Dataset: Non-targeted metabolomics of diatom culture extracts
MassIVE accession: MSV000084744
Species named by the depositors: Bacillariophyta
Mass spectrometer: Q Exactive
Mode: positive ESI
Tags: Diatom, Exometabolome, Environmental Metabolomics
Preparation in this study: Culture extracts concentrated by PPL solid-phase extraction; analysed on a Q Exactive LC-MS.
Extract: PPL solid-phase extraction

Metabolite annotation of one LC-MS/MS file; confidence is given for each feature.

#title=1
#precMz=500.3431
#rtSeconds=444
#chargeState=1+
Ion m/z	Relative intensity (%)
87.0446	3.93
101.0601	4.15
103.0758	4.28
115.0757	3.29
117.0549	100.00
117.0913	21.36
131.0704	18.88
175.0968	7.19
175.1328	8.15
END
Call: Likely formula C23H46O10 ([M+NH4]+, ion C23H50NO10+).
Annotated peaks: 175.1328 C9H19O3+ | 175.0968 C8H15O4+ | 131.0704 C6H11O3+ | 117.0913 C6H13O2+ | 117.0549 C5H9O3+ | 103.0758 C5H11O2+ | 101.0601 C5H9O2+
Structure candidates for C23H46O10 [M+NH4]+, most likely first: CC(O)COC(C)COC(C)COC(C)COC(C)COC(C)COC(C)COCC(=O)O (in silico), p=0.12 | CC(CO)OCC(C)OCC(C)OCC(C)OCC(C)OCC(C)OCC(C)OCC(=O)O (in silico), p=0.04 | CC(O)COC(C)COC(C)COC(C)COC(C)COC(C)COC(C)COC(=O)CO (in silico), p=0.03 | not listed, p=0.81

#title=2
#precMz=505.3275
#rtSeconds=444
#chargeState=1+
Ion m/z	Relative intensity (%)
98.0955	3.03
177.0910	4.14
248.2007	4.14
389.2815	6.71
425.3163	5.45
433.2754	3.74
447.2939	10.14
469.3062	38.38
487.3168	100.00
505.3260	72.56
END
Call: The ion is C28H45N2O6+.
Annotated peaks: 505.3260 precursor | 487.3168 C28H43N2O5+ (H2O lost) | 469.3062 C28H41N2O4+ (2 H2O lost) | 425.3163 C27H41N2O2+ (CH4O4 lost) | 389.2815 C23H37N2O3+ | 248.2007 C16H26NO+ | 177.0910 C11H13O2+

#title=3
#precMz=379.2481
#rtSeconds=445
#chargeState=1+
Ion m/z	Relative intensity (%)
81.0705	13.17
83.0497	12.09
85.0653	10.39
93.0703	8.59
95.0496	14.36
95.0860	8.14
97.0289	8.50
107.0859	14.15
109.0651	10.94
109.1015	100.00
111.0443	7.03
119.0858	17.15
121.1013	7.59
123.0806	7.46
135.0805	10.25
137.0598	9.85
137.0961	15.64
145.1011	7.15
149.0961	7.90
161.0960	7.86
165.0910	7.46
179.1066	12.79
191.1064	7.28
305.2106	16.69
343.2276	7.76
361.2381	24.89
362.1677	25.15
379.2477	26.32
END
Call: The ion is C22H35O5+.
Annotated peaks: 379.2477 precursor | 361.2381 C22H33O4+ (H2O lost) | 343.2276 C22H31O3+ (2 H2O lost) | 305.2106 C19H29O3+ (C3H6O2 lost) | 191.1064 C12H15O2+ | 179.1066 C11H15O2+ | 165.0910 C10H13O2+ | 161.0960 C11H13O+ | 137.0961 C9H13O+ | 137.0598 C8H9O2+ | 119.0858 C9H11+ | 111.0443 C6H7O2+ | 109.1015 C8H13+ | 109.0651 C7H9O+ | 107.0859 C8H11+ | 97.0289 C5H5O2+ | 95.0860 C7H11+ | 95.0496 C6H7O+ | 93.0703 C7H9+ | 85.0653 C5H9O+ | 83.0497 C5H7O+ | 81.0705 C6H9+
